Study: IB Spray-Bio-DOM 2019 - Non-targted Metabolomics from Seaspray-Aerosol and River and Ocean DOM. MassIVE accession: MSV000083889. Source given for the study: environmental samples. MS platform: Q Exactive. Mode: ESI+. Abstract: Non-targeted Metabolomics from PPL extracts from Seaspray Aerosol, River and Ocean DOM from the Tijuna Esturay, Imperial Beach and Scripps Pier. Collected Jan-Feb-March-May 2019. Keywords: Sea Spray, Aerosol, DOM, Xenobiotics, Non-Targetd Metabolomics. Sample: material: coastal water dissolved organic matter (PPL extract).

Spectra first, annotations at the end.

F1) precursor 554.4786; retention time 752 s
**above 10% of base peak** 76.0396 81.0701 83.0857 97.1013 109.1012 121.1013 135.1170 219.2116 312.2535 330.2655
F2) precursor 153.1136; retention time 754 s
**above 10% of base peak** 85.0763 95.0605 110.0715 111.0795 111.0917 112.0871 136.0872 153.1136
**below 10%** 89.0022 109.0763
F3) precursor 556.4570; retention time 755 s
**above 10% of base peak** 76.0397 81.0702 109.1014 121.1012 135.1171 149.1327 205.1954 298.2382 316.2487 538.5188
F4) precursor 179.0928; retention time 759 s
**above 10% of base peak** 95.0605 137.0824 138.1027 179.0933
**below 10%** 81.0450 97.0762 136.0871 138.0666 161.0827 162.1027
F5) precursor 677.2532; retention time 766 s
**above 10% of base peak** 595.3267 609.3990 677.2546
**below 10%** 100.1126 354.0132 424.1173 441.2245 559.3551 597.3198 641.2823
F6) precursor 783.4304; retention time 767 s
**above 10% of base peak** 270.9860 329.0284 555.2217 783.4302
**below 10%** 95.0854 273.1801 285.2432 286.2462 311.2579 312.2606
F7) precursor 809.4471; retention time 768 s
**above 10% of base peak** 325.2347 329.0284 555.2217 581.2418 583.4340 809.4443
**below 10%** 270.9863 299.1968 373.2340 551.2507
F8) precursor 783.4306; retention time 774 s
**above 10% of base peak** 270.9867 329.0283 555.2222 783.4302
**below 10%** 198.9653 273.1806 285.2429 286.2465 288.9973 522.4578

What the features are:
F1 (554.4786): Ion formula C33H64NO5+; adduct and structure open. Likely class: Carboxylic acids and derivatives.
Assigned peaks: 76.0396: C2H6NO2+ | 81.0701: C6H9+ | 83.0857: C6H11+ | 97.1013: C7H13+ | 109.1012: C8H13+ | 121.1013: C9H13+ | 135.1170: C10H15+ | 219.2116: C16H27+ | 312.2535: C18H34NO3+ | 330.2655: C18H36NO4+
F2 (153.1136): Ion formula C7H13N4+; adduct and structure open.
Assigned peaks: 85.0763: C4H9N2+ (loss of C3H4N2) | 95.0605: C5H7N2+ (loss of C2H6N2) | 109.0763: C6H9N2+ (loss of CH4N2) | 110.0715: C5H8N3+ (loss of C2H5N) | 111.0917: C6H11N2+ (loss of CH2N2) | 112.0871: C5H10N3+ (loss of C2H3N) | 136.0872: C7H10N3+ (loss of NH3) | 153.1136: C7H13N4+ precursor
F3 (556.4570): Likely formula C32H61NO6 ([M+H]+, ion C32H62NO6+). Likely class: Carboxylic acids and derivatives.
Assigned peaks: 76.0397: C2H6NO2+ | 81.0702: C6H9+ | 109.1014: C8H13+ | 121.1012: C9H13+ | 135.1171: C10H15+ | 149.1327: C11H17+ | 205.1954: C15H25+ | 298.2382: C17H32NO3+ | 316.2487: C17H34NO4+
Ranked candidates for C32H61NO6 [M+H]+: 14% CC(C)CCCCCCCCCC(O)CC(=O)OC(CCCCCCCCCC(C)C)CC(=O)NCC(=O)O (in silico) | 86% something else
F4 (179.0928): Ion formula C8H11N4O+; adduct and structure open.
Assigned peaks: 81.0450: C4H5N2+ (loss of C4H6N2O) | 95.0605: C5H7N2+ (loss of C3H4N2O) | 97.0762: C5H9N2+ (loss of C3H2N2O) | 136.0871: C7H10N3+ (loss of HNCO) | 137.0824: C6H9N4+ (loss of C2H2O) | 138.0666: C6H8N3O+ (loss of C2H3N) | 161.0827: C8H9N4+ (loss of H2O) | 179.0933: C8H11N4O+ precursor
F5 (677.2532): Unknown.
F6 (783.4304): No annotation.
F7 (809.4471): Unknown.
F8 (783.4306): Unknown.
